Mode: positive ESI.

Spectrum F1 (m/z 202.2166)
strong (>30%): 71.0856 [C5H11+] 76.0756 [C3H10NO+] 85.1013 [C6H13+] 202.2174 [C12H28NO+ (precursor)]
medium (5-30%): 71.9300 84.0812 [C5H10N+] 86.1049
weak (<5%): 72.9376 79.0550 84.9944 97.9694 105.0706 113.9630 117.0620 118.9443 128.0621 141.9601 162.9767
ID: Ion C12H28NO+, likely [M+H]+ of C12H27NO; structure open. Estimated probability 0.95. RT = 0.4 min

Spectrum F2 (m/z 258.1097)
strong (>30%): 98.9842 [H4O4P+] 104.1070 [C5H14NO+]
medium (5-30%): 71.0730 84.0442 84.0809 86.0965 [C5H12N+] 105.1107 124.9999 [C2H6O4P+] 140.0680 184.0734 [C5H15NO4P+] 258.1103 [C8H21NO6P+ (precursor)]
weak (<5%): 80.9736 118.0861 129.1024
ID: [M]+, C8H21NO6P, C[N+](C)(C)CCOP(=O)(O)OCC(O)CO, Glycero-3-phosphocholine [level 2]. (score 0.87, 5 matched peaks). RT = 0.5 min

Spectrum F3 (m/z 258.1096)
strong (>30%): 84.0444 84.0807 98.9843 [H4O4P+] 104.1071 [C5H14NO+] 125.0000 [C2H6O4P+] 130.0500
medium (5-30%): 71.0729 86.0965 [C5H12N+] 184.0734 [C5H15NO4P+] 213.1240 258.1103 [C8H21NO6P+ (precursor)]
weak (<5%): 80.9737 102.0549 105.1104 124.0395 128.0706 129.1024 195.1129
ID: C8H21NO6P, [M]+: Glycero-3-phosphocholine or an isomer (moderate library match). C[N+](C)(C)CCOP(=O)(O)OCC(O)CO. Belongs to Lipids and lipid-like molecules / Glycerophospholipids. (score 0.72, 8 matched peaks). RT = 0.7 min

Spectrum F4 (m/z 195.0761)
strong (>30%): 70.0651 [C4H8N+] 125.0710 [C6H9N2O+]
medium (5-30%): 68.0487 [C4H6N+] 87.0445 [C4H7O2+] 95.0618 110.0597 [C6H8NO+] 121.0758 [C7H9N2+] 135.0917 148.0745 149.1057 153.0658 [C7H9N2O2+] 176.1206 195.0770 [C9H11N2O3+ (precursor)]
weak (<5%): 77.0385 [C6H5+] 80.0492 [C5H6N+] 96.0439 [C5H6NO+] 109.0769 [C6H9N2+] 120.0499
ID: Composition C9H11N2O3+; not identified further. Estimated probability 0.98. RT = 0.7 min

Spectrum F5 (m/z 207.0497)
strong (>30%): 83.0128 [C4H3O2+] 101.0235 [C4H5O3+] 115.0390 [C5H7O3+]
medium (5-30%): 68.9971 [C3HO2+] 111.0079 [C5H3O3+] 129.0183 [C5H5O4+] 139.0029 143.0343 [C6H7O4+]
weak (<5%): 84.0172 102.0267 116.0431 136.0621 157.0136
ID: Ion C7H11O7+, likely [M+H]+ of C7H10O7; structure open. Likely class: Carboxylic acids and derivatives. Estimated probability 0.99. RT = 0.8 min

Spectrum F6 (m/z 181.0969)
strong (>30%): 70.0651 [C4H8N+] 91.0543 [C7H7+] 119.0494 [C8H7O+] 123.0457 125.0709 [C6H9N2O+] 136.0758 [C8H10NO+] 181.0970 [C9H13N2O2+ (precursor)]
medium (5-30%): 80.0491 [C5H6N+] 81.0324 84.0443 [C4H6NO+] 94.0658 [C6H8N+] 95.0487 [C6H7O+] 104.1070 107.0496 [C7H7O+] 118.0657 [C8H8N+] 121.0772 153.1023 [C8H13N2O+] 165.1047
ID: Composition C9H13N2O2+; not identified further. Estimated probability 1.00. RT = 0.8 min

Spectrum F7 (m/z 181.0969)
strong (>30%): 70.0651 [C4H8N+] 91.0545 [C7H7+] 125.0712 [C6H9N2O+] 136.0759 [C8H10NO+] 181.0971 [C9H13N2O2+ (precursor)]
medium (5-30%): 65.0386 [C5H5+] 77.0389 [C6H5+] 80.0501 [C5H6N+] 84.0443 [C4H6NO+] 92.0571 95.0492 [C6H7O+] 95.0599 [C5H7N2+] 97.0761 [C5H9N2+] 104.1079 107.0492 [C7H7O+] 119.0496 [C8H7O+] 123.0439 [C7H7O2+] 153.1018 [C8H13N2O+]
ID: Composition C9H13N2O2+; not identified further. Estimated probability 0.99. RT = 0.8 min

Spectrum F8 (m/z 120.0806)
strong (>30%): 103.0546 [C8H7+] 118.0866 120.0807 [C8H10N+ (precursor)]
medium (5-30%): 77.0386 [C6H5+] 91.0545 [C7H7+] 93.0697 [C7H9+] 104.0574 118.0649
weak (<5%): 58.0649 59.0725 65.0390 [C5H5+] 78.0454 81.0343
ID: Composition C8H10N+; not identified further. Possibly formed in the source. Estimated probability 1.00. RT = 0.8 min

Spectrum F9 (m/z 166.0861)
strong (>30%): 120.0808 [C8H10N+ phenylalanine immonium]
medium (5-30%): 77.0387 [C6H5+ phenyl] 91.0545 [C7H7+ benzyl/tropylium] 103.0544 [C8H7+] 121.0841
weak (<5%): 79.0546 [C6H7+ (piece *c1ccccc1)] 93.0703 [C7H9+ (piece *Cc1ccccc1)] 104.0579 107.0495 [C7H7O+]
ID: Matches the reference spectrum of Phenylalanine. Formula C9H11NO2, ion [M+H]+, structure NC(Cc1ccccc1)C(=O)O. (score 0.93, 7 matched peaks). RT = 0.8 min

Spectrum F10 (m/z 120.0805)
strong (>30%): 103.0546 [C8H7+] 118.0866 120.0810 [C8H10N+ (precursor)]
medium (5-30%): 77.0390 [C6H5+] 91.0543 [C7H7+] 93.0702 [C7H9+] 102.0464 104.0582
weak (<5%): 65.0383 74.0155 92.0580 105.0504 118.0647
ID: Composition C8H10N+; not identified further. Possibly formed in the source. Estimated probability 1.00. RT = 0.9 min

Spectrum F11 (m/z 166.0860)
strong (>30%): 120.0808 [C8H10N+ phenylalanine immonium]
medium (5-30%): 77.0388 [C6H5+ phenyl] 91.0544 [C7H7+ benzyl/tropylium] 103.0543 [C8H7+] 121.0841
weak (<5%): 79.0544 [C6H7+ (piece *c1ccccc1)] 93.0701 [C7H9+ (piece *Cc1ccccc1)] 104.0578 107.0494 [C7H7O+]
ID: [M+H]+ of Phenylalanine (C9H11NO2); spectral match. C(c1ccccc1)C(N)C(=O)O Stereochemistry is not determined. (Organic acids and derivatives / Carboxylic acids and derivatives). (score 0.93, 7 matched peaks). RT = 0.9 min

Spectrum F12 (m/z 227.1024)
strong (>30%): 70.0652 [C4H8N+ pyrrolinium (proline/pyrrolidine immonium)] 84.0444 [C4H6NO+ (piece *C1CCC(=O)N1)] 116.0705 [C5H10NO2+]
medium (5-30%): 125.0709 [C6H9N2O+] 181.0975 [C9H13N2O2+] 209.0919 [C10H13N2O3+] 227.1032 [C10H15N2O4+ (precursor)]
weak (<5%): 71.0688 84.0167 85.0291 85.0477 86.0965 [C5H12N+] 101.0232 102.0269 116.0421 117.0734 129.0179 182.0995
ID: [M+H]+ of PyroGlu-Pro (C10H14N2O4); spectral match. O=C1CCC(C(=O)N2CCCC2C(=O)O)N1. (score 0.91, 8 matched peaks). RT = 0.9 min

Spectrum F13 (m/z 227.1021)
strong (>30%): 70.0653 [C4H8N+ pyrrolinium (proline/pyrrolidine immonium)] 84.0444 [C4H6NO+ (piece *C1CCC(=O)N1)] 116.0707 [C5H10NO2+]
medium (5-30%): 125.0715 [C6H9N2O+] 181.0975 [C9H13N2O2+] 209.0927 [C10H13N2O3+]
weak (<5%): 71.0683 85.0480 117.0737 182.1006 227.1022 [C10H15N2O4+ (precursor)]
ID: Neutral formula C10H14N2O4 ([M+H]+); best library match PyroGlu-Pro, SMILES O=C1CCC(C(=O)N2CCCC2C(=O)O)N1. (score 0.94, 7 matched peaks). RT = 0.9 min

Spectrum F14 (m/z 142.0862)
strong (>30%): 84.0446 [C4H6NO+]
medium (5-30%): 100.0758 [C5H10NO+]
weak (<5%): 70.0654 85.0761 98.0594 116.0700
ID: Composition C7H12NO2+; not identified further. Estimated probability 1.00. RT = 1.0 min

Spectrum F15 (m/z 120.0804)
strong (>30%): 103.0542 [C8H7+] 118.0867 120.0805 [C8H10N+ (precursor)]
medium (5-30%): 77.0389 [C6H5+] 91.0540 [C7H7+] 92.0574 93.0697 [C7H9+] 102.0477 104.0578
weak (<5%): 78.0460 95.0499
ID: Composition C8H10N+; not identified further. Possibly formed in the source. Estimated probability 1.00. RT = 1.0 min

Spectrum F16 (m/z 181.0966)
strong (>30%): 70.0652 [C4H8N+] 125.0711 [C6H9N2O+] 181.0972 [C9H13N2O2+ (precursor)]
medium (5-30%): 84.0441 [C4H6NO+] 91.0553 [C7H7+] 126.0743 153.1025 [C8H13N2O+] 163.1231
weak (<5%): 80.0496 [C5H6N+] 94.0640 98.0593 [C5H8NO+] 121.0761 [C7H9N2+] 122.0838 123.0441 123.0913 136.0754 [C8H10NO+] 137.0612 164.1256
ID: Composition C9H13N2O2+; not identified further. Possibly formed in the source. Estimated probability 1.00. RT = 1.0 min

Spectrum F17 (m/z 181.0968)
strong (>30%): 70.0653 [C4H8N+] 125.0713 [C6H9N2O+] 181.0972 [C9H13N2O2+ (precursor)]
medium (5-30%): 84.0442 [C4H6NO+] 91.0553 [C7H7+] 153.1021 [C8H13N2O+] 163.1234
weak (<5%): 71.0695 77.0399 80.0502 [C5H6N+] 98.0597 [C5H8NO+] 121.0753 [C7H9N2+] 123.0434 [C7H7O2+] 123.0860 126.0734 136.0752 [C8H10NO+] 162.0567 164.1293
ID: Composition C9H13N2O2+; not identified further. Possibly formed in the source. Estimated probability 1.00. RT = 1.0 min

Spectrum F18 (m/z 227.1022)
strong (>30%): 70.0652 [C4H8N+ pyrrolinium (proline/pyrrolidine immonium)] 84.0444 [C4H6NO+ (piece *C1CCC(=O)N1)] 116.0707 [C5H10NO2+]
medium (5-30%): 125.0708 181.0974 [C9H13N2O2+] 209.0925 [C10H13N2O3+]
weak (<5%): 71.0686 85.0476 86.0969 [C5H12N+] 117.0742 182.1001 227.1029 [C10H15N2O4+ (precursor)]
ID: Putatively PyroGlu-Pro (C10H14N2O4, [M+H]+): O=C1CCC(C(=O)N2CCCC2C(=O)O)N1. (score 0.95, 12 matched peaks). RT = 1.0 min

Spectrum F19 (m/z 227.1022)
strong (>30%): 70.0652 [C4H8N+ pyrrolinium (proline/pyrrolidine immonium)] 84.0444 [C4H6NO+ (piece *C1CCC(=O)N1)] 116.0705 [C5H10NO2+]
medium (5-30%): 181.0971 [C9H13N2O2+] 209.0921 [C10H13N2O3+]
weak (<5%): 71.0686 85.0480 86.0964 [C5H12N+] 117.0741 125.0711 182.1005 227.1038 [C10H15N2O4+ (precursor)]
ID: C10H14N2O4, seen as [M+H]+. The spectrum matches PyroGlu-Pro, C1CCN(C(=O)C2CCC(=O)N2)C1C(=O)O (MSI level 2). Belongs to Organic acids and derivatives / Carboxylic acids and derivatives. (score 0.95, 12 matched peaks). RT = 1.1 min

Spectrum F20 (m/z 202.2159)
strong (>30%): 71.0857 [C5H11+] 76.0758 [C3H10NO+] 84.0440 85.1009 [C6H13+] 202.2167 [C12H28NO+ (precursor)]
medium (5-30%): 70.0666 71.0639 77.0809 85.0283 86.0976 100.0753 101.0797 116.0702 121.0757 128.0709 130.0513 142.0490 158.1172
ID: Ion C12H28NO+, likely [M+H]+ of C12H27NO; structure open. Estimated probability 0.94. RT = 1.1 min

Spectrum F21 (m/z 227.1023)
strong (>30%): 70.0652 [C4H8N+ pyrrolinium (proline/pyrrolidine immonium)] 84.0444 [C4H6NO+ (piece *C1CCC(=O)N1)] 116.0707 [C5H10NO2+]
medium (5-30%): 181.0977 [C9H13N2O2+] 209.0923 [C10H13N2O3+]
weak (<5%): 71.0685 85.0481 86.0964 [C5H12N+] 117.0737 125.0713 227.1034 [C10H15N2O4+ (precursor)]
ID: PyroGlu-Pro, C10H14N2O4, [M+H]+, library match (level 2). SMILES O=C1CCC(C(=O)N2CCCC2C(=O)O)N1. Belongs to Organic acids and derivatives / Carboxylic acids and derivatives. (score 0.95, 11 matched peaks). RT = 1.1 min

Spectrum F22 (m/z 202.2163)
strong (>30%): 71.0854 [C5H11+] 76.0758 [C3H10NO+] 85.1013 [C6H13+] 202.2167 [C12H28NO+ (precursor)]
medium (5-30%): 69.0706 [C5H9+] 70.0650 [C4H8N+] 82.0647 84.0436 84.0811 [C5H10N+] 85.0279 86.0961 [C5H12N+] 100.0766 101.0644 112.1123 114.0551 128.0699 130.0480 158.1175
ID: Ion C12H28NO+, likely [M+H]+ of C12H27NO; structure open. Estimated probability 0.94. RT = 1.1 min

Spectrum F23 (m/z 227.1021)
strong (>30%): 70.0651 [C4H8N+ pyrrolinium (proline/pyrrolidine immonium)] 84.0443 [C4H6NO+ (piece *C1CCC(=O)N1)] 116.0706 [C5H10NO2+]
medium (5-30%): 181.0971 [C9H13N2O2+] 209.0920 [C10H13N2O3+]
weak (<5%): 71.0682 85.0480 117.0736 125.0710 [C6H9N2O+] 227.1029 [C10H15N2O4+ (precursor)]
ID: [M+H]+ of PyroGlu-Pro (C10H14N2O4); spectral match. N1(C(=O)C2CCC(=O)N2)CCCC1C(=O)O. Compound class: Organic acids and derivatives / Carboxylic acids and derivatives. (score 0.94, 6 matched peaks). RT = 1.2 min

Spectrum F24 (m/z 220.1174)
strong (>30%): 90.0550 [C3H8NO2+] 98.0237 [C4H4NO2+] 115.0393
medium (5-30%): 70.0289 [C3H4NO+] 72.0447 [C3H6NO+] 83.0129 85.0646 [C5H9O+] 95.0496 [C6H7O+] 103.0759 [C5H11O2+] 116.0350 [C4H6NO3+] 119.0346 124.0762 [C7H10NO+] 136.0614 142.0862 [C7H12NO2+] 143.0334 184.0976 [C9H14NO3+] 202.1086 [C9H16NO4+] 220.1187 [C9H18NO5+ (precursor)]
ID: Tentative: pantothenic acid (C9H17NO5, [M+H]+), CC(C)(CO)C(O)C(=O)NCCC(=O)O, or a close isomer. Class: Organic oxygen compounds > Organooxygen compounds. RT = 1.2 min

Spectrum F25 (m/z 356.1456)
strong (>30%): 70.0653 [C4H8N+] 84.0444 [C4H6NO+] 116.0707 [C5H10NO2+]
medium (5-30%): 72.0806 [C4H10N+] 74.0066 85.0465 86.0966 [C5H12N+] 102.0549 [C4H8NO2+] 122.0097 130.0499 [C5H8NO3+] 148.0598 [C5H10NO4+] 177.0339 181.0977 [C9H13N2O2+] 198.0538 [C12H8NO2+] 209.0927 [C10H13N2O3+] 213.0881 [C9H13N2O4+] 227.1029 [C10H15N2O4+] 241.0824 [C10H13N2O5+]
ID: Ion C15H22N3O7+, likely [M+H]+ of C15H21N3O7; structure open. Estimated probability 0.80. RT = 1.2 min.
Possible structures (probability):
0.13 Glu-Glu-Pro, NC(CCC(=O)O)C(=O)NC(CCC(=O)O)C(=O)N1CCCC1C(=O)O as [M+H-H2O]+
0.07 O=C(O)CCC(NC(=O)C1CCC(=O)N1)C(=O)N1CCCC1C(=O)O as [M+H]+ (in silico)
0.80 something else

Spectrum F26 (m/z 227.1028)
strong (>30%): 70.0652 [C4H8N+ pyrrolinium (proline/pyrrolidine immonium)] 84.0445 [C4H6NO+ (piece *C1CCC(=O)N1)] 116.0707 [C5H10NO2+]
medium (5-30%): 181.0975 [C9H13N2O2+] 209.0924 [C10H13N2O3+]
weak (<5%): 71.0686 85.0477 86.0967 117.0739 227.1027 [C10H15N2O4+ (precursor)]
ID: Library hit: PyroGlu-Pro; C10H14N2O4; [M+H]+; O=C1CCC(C(=O)N2CCCC2C(=O)O)N1. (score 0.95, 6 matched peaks) May be an in-source fragment of F25. RT = 1.2 min

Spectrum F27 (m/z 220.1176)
strong (>30%): 90.0551 [C3H8NO2+] 98.0237 [C4H4NO2+] 115.0390
medium (5-30%): 67.0544 [C5H7+] 69.0700 [C5H9+] 70.0288 [C3H4NO+] 83.0133 85.0647 [C5H9O+] 95.0497 [C6H7O+] 103.0756 [C5H11O2+] 116.0346 [C4H6NO3+] 124.0759 [C7H10NO+] 139.0026 142.0864 [C7H12NO2+] 143.0343 184.0987 202.1085 [C9H16NO4+] 220.1136
ID: Level 3: C9H17NO5 | [M+H]+ | pantothenic acid or isomer | CC(C)(CO)C(O)C(=O)NCCC(=O)O. Compound class: Organooxygen compounds. RT = 1.3 min

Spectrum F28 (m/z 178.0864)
strong (>30%): 77.0386 [C6H5+] 91.0542 [C7H7+] 108.0610 113.0600 [C6H9O2+] 117.0563 [C8H7N+•] 130.0642 [C9H8N+] 132.0818 [C9H10N+] 149.0238 176.1210
medium (5-30%): 70.0662 [C4H8N+] 89.0380 [C7H5+] 105.0741 107.0581 108.0808 [C7H10N+] 113.0348 133.0817 134.0663 149.1068
ID: Composition C10H12NO2+; not identified further. Possibly formed in the source. Estimated probability 0.99. RT = 1.3 min

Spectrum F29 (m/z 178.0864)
strong (>30%): 79.0543 [C6H7+] 91.0546 [C7H7+] 103.0547 [C8H7+] 105.0702 [C8H9+] 130.0642 [C9H8N+] 132.0804 [C9H10N+]
medium (5-30%): 65.0401 84.0812 89.0398 110.0350 117.0585 129.9953 130.0486 133.0640 [C9H9O+] 149.0249 150.1185 176.1077 178.0880 [C10H12NO2+ (precursor)]
ID: Composition C10H12NO2+; not identified further. Possibly formed in the source. Estimated probability 0.99. RT = 1.3 min

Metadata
Source: Penicillium citrinum
Mass spectrometer: impact II
Preparation in this study: Fungal extracts analyzed on a Bruker Impact II QTOF mass spectrometer.
Material: fungal extract
Data set: Set of Amazonian fungal strains part 3
MassIVE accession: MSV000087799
